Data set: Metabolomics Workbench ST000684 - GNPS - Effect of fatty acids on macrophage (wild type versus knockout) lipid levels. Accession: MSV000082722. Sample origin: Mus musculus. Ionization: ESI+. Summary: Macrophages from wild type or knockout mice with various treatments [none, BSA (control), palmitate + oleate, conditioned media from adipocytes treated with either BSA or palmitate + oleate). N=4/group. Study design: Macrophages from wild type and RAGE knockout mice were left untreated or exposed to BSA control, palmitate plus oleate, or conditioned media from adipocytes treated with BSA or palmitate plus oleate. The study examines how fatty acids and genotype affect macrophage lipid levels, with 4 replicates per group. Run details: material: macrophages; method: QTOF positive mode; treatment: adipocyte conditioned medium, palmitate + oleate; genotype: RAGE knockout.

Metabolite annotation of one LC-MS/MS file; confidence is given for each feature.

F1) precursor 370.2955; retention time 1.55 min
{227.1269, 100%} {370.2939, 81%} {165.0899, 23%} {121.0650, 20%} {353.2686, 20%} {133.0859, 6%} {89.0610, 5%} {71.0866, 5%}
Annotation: C21H40NO4+; most likely C21H36O4 as [M+NH4]+. No structure assigned.
Ranked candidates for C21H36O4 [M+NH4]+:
- CCCCCCC(C)(C)c1ccc(OCCOCCOCCO)cc1: 43%
- 2-[2-[2-(4-nonylphenoxy)ethoxy]ethoxy]ethanol, CCCCCCCCCc1ccc(OCCOCCOCCO)cc1: 3%
- not listed: 54%

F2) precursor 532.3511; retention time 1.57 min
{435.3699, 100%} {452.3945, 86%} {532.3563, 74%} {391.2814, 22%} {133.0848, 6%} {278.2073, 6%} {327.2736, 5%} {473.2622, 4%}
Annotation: Not annotated.

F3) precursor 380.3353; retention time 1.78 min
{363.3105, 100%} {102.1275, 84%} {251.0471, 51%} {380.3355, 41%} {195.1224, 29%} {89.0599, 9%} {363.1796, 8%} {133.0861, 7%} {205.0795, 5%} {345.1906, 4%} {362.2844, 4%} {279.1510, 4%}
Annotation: Ion formula C20H46NO5+; adduct and structure open. Likely class: Organooxygen compounds.

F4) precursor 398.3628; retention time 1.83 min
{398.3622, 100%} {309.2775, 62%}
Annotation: Ion formula C24H48NO3+; adduct and structure open.
Ranked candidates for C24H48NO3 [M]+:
- CCCCCCCCC=CCCCCCCCC(=O)OCC[N+](C)(C)CCO: 29%
- not listed: 71%

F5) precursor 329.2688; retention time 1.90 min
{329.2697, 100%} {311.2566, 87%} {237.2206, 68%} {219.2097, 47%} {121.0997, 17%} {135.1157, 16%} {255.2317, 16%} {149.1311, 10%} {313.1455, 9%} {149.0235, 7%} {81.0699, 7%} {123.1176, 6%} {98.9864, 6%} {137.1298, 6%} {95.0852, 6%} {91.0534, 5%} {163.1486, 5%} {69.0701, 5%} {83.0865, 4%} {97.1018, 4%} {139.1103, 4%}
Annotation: C19H37O4+; most likely C19H36O4 as [M+H]+. No structure assigned. Likely class: Glycerolipids.

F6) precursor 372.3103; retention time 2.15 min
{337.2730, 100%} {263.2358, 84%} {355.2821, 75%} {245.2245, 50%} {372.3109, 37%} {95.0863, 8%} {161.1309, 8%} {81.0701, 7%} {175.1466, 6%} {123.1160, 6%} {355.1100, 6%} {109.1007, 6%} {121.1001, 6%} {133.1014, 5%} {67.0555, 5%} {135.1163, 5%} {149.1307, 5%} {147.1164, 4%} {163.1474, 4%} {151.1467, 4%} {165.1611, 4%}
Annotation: Ion formula C21H42NO4+; adduct and structure open.

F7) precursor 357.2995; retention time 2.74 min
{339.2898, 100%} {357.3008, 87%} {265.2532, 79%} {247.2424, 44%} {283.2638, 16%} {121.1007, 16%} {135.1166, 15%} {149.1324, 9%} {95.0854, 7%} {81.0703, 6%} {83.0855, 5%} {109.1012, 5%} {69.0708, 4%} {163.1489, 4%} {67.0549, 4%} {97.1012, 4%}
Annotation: Lipid MG 18:1 (C21H40O4, [M+H]+); chains and positions are not fixed.

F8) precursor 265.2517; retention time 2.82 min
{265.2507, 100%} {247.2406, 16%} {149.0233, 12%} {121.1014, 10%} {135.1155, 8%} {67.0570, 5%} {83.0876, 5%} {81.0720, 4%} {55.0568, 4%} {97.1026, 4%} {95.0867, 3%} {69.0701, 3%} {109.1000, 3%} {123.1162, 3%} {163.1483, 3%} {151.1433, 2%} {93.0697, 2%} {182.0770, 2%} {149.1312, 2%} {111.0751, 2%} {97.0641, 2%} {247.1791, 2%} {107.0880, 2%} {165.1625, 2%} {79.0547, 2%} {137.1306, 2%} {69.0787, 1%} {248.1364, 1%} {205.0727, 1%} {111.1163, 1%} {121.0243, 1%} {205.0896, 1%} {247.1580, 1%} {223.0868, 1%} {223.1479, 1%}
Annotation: Main product ions: 247.2406 C18H31+, 135.1155 C10H15+, 121.1014 C9H13+. Ion formula C18H33O+; adduct and structure open. Possibly formed in the source.

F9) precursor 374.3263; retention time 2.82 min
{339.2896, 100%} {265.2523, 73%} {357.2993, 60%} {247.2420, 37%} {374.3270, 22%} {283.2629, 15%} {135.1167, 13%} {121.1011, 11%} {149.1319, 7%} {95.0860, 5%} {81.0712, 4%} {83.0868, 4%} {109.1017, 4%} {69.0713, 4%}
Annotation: Ion formula C21H44NO4+; adduct and structure open. Likely class: Glycerolipids.

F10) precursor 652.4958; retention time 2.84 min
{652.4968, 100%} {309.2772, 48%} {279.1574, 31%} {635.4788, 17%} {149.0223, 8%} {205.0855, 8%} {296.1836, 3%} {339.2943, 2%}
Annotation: C34H70NO10+; most likely C34H66O10 as [M+NH4]+. No structure assigned.
Ranked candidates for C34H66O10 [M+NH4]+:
- CCCCCCCCC=CCCCCCCCC(=O)OCCOCCOCCOCCOCCOCCOCCOCCO: 46%
- not listed: 54%

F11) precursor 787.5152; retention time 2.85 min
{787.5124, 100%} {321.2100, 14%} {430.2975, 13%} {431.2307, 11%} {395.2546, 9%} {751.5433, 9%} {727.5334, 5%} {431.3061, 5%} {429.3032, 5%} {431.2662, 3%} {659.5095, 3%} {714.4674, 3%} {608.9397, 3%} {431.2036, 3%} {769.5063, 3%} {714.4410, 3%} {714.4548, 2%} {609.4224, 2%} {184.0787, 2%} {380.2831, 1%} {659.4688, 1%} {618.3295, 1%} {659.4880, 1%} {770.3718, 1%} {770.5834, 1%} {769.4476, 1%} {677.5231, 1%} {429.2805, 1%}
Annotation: No annotation.

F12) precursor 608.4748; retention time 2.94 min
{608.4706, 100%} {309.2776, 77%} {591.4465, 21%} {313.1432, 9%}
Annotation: Peaks explained: 591.4465 C32H63O9+, 309.2776 C20H37O2+. C32H66NO9+; most likely C32H62O9 as [M+NH4]+. No structure assigned.
Ranked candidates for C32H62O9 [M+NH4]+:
- CCCCCCCCC=CCCCCCCCC(=O)OCCOCCOCCOCCOCCOCCOCCO (in silico): 16%
- not listed: 84%

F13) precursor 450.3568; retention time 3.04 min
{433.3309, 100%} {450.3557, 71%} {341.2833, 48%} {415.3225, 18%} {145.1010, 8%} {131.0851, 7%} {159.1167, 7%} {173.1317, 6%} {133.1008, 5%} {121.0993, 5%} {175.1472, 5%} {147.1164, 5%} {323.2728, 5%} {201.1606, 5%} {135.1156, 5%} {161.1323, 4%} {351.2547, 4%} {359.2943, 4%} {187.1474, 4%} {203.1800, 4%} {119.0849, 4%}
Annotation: Ion formula C27H48NO4+; adduct and structure open.

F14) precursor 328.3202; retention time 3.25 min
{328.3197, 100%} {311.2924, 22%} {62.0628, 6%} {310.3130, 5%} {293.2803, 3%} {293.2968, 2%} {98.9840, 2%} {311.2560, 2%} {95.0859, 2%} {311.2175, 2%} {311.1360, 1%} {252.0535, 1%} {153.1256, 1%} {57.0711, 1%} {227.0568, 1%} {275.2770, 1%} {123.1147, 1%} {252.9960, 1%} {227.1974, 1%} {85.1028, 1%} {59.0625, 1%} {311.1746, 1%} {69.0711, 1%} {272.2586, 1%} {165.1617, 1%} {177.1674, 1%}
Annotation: Ion formula C20H42NO2+; adduct and structure open.

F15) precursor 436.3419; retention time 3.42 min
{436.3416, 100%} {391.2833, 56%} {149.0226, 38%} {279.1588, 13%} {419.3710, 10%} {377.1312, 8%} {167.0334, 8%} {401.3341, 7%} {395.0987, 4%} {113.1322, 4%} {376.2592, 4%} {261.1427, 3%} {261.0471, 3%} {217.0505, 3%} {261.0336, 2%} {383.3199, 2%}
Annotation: C26H46NO4+; most likely C26H42O4 as [M+NH4]+. No structure assigned. Likely class: Benzene and substituted derivatives.

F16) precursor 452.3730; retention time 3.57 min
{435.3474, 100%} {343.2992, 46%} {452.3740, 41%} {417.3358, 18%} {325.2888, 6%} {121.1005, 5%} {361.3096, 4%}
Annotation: Ion formula C27H50NO4+; adduct and structure open.

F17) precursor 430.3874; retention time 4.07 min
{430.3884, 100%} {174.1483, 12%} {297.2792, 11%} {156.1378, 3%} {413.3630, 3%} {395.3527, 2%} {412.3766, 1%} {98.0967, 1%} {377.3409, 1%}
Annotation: Fragment formulas: 297.2792 C19H37O2+, 174.1483 C9H20NO2+. Ion formula C25H52NO4+; adduct and structure open. Likely class: Fatty Acyls.

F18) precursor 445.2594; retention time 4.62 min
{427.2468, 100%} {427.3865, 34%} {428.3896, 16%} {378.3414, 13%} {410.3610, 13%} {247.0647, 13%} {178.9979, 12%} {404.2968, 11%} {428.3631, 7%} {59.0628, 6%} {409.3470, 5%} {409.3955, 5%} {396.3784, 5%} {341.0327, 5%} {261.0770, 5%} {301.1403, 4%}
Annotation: Unknown.
